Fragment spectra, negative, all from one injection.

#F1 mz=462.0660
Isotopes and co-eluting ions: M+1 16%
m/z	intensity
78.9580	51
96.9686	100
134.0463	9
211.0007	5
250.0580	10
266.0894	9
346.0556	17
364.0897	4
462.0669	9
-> Best structure, with high confidence: N(6)-(1,2-dicarboxyethyl)-AMP, O=C(O)CC(Nc1ncnc2c1ncn2C1OC(COP(=O)(O)O)C(O)C1O)C(=O)O (C14H18N5O11P, [M-H]-). Class: Purine nucleotides. Estimated probability 0.93. Observed at 704 s. Energy setting: 30.
Ranked candidates for C14H18N5O11P [M-H]-: N(6)-(1,2-dicarboxyethyl)-AMP, O=C(O)CC(Nc1ncnc2c1ncn2C1OC(COP(=O)(O)O)C(O)C1O)C(=O)O, p=0.93 | other, p=0.07
Fragment ions: 78.9580: O3P- metaphosphate | 96.9686: H2O4P- dihydrogen phosphate | 134.0463: C5H4N5- deprotonated adenine | 250.0580: C7H13N3O5P- | 346.0556: C12H15N2O8P-• | 462.0669: precursor

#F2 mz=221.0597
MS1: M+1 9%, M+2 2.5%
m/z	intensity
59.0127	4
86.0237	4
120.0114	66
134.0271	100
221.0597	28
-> Best structure, with high confidence: Cystathionine, NC(CCSCC(N)C(=O)O)C(=O)O (C7H14N2O4S, [M-H]-). Estimated probability 0.96. Observed at 747 s. Energy setting: 30.
Ranked candidates for C7H14N2O4S [M-H]-: Cystathionine, NC(CCSCC(N)C(=O)O)C(=O)O, p=0.96 | other, p=0.04
Fragment ions: 59.0127: C2H3O2- acetate or sugar cross-ring ion | 86.0237: C3H4NO2- (loss of C4H9NO2S) | 120.0114: C3H6NO2S- (loss of C4H7NO2) | 134.0271: C4H8NO2S- (loss of C3H5NO2) | 221.0597: precursor

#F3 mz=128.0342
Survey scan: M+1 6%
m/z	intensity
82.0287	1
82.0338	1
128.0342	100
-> Composition C5H6NO3-; not identified further. Estimated probability 0.92. Observed at 711 s. Energy setting: 30.
Fragment ions: 82.0287: C4H4NO- (loss of CH2O2) | 128.0342: precursor

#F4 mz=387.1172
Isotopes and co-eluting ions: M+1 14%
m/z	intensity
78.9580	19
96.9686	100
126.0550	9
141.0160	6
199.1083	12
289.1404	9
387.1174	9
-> C12H24N2O10P-; most likely C12H25N2O10P as [M-H]-. No structure assigned. Estimated probability 0.97. Observed at 741 s. Energy setting: 30.
Fragment ions: 78.9580: O3P- | 96.9686: H2O4P- | 126.0550: C6H8NO2- | 387.1174: precursor

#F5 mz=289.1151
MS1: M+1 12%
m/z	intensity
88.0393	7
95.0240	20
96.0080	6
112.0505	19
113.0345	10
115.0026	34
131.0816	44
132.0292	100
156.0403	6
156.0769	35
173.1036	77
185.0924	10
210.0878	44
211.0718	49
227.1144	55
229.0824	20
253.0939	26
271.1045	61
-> Best structure, with high confidence: Argininosuccinic acid, N=C(NCCCC(N)C(=O)O)NC(CC(=O)O)C(=O)O (C10H18N4O6, [M-H]-). Class: Carboxylic acids and derivatives. Estimated probability 1.00. Observed at 715 s. Energy setting: 30.
Ranked candidates for C10H18N4O6 [M-H]-: Argininosuccinic acid, N=C(NCCCC(N)C(=O)O)NC(CC(=O)O)C(=O)O, p=1.00 | other, p=0.00
Fragment ions: 88.0393: C3H6NO2- | 95.0240: C4H3N2O- (loss of C6H14N2O5) | 96.0080: C4H2NO2- (loss of C6H15N3O4) | 112.0505: C4H6N3O- (loss of C6H11NO5) | 113.0345: C4H5N2O2- (loss of C6H12N2O4) | 115.0026: C4H3O4- (loss of C6H14N4O2) | 131.0816: C5H11N2O2- (loss of C5H6N2O4) | 132.0292: C4H6NO4- (loss of C6H11N3O2) | 156.0403: C5H6N3O3- (loss of C5H11NO3) | 156.0769: C6H10N3O2- (loss of C4H7NO4) | 173.1036: C6H13N4O2- (loss of C4H4O4) | 185.0924: C8H13N2O3- (loss of C2H4N2O3) | 210.0878: C9H12N3O3- (loss of CH5NO3) | 211.0718: C9H11N2O4- (loss of CH6N2O2) | 227.1144: C9H15N4O3- (loss of CH2O3) | 229.0824: C9H13N2O5- (loss of CH4N2O)

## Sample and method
Organism: Mus musculus
Mass spectrometer: Thermo Q Exactive HF-X Orbitrap
Material: Liver
Method: HILIC negative mode
Treatment: fasting 18 h
Extract: acetonitrile/methanol/water 4/4/2
Genotype: hepatic Pptc7 knockout
Project: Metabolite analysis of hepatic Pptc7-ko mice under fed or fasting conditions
